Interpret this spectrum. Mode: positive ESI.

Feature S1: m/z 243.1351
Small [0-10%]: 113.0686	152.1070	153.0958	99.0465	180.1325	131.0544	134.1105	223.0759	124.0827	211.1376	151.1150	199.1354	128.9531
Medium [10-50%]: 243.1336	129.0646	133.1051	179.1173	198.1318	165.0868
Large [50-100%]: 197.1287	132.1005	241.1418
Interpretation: C11H19N2O4+; most likely C11H18N2O4 as [M+H]+. No structure assigned. Class: Carboxylic acids and derivatives. Confidence 0.92. Elutes at 140 s.
Annotated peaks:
  113.0686 = C5H9N2O+
  129.0646 = C5H9N2O2+
  132.1005 = C6H14NO2+
  152.1070 = C9H14NO+ (C2H5NO3 lost)
  165.0868 = C5H13N2O4+ (C6H6 lost)
  179.1173 = C10H15N2O+ (CH2O2 + H2O lost)
  197.1287 = C10H17N2O2+ (CH2O2 lost)
  243.1336 = precursor
Ranked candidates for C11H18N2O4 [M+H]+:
  Pyroglutamylleucine, CC(C)CC(NC(=O)C1CCC(=O)N1)C(=O)O (29%)
  PyroglutamylIsoleucine, CCC(C)C(NC(=O)C1CCC(=O)N1)C(=O)O (15%)
  2-[(5-oxopyrrolidine-2-carbonyl)amino]hexanoic acid, CCCCC(NC(=O)C1CCC(=O)N1)C(=O)O (4%)
  none of these (52%)

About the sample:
Species: Homo sapiens
MS platform: maXis
This injection: material: skin swab
Data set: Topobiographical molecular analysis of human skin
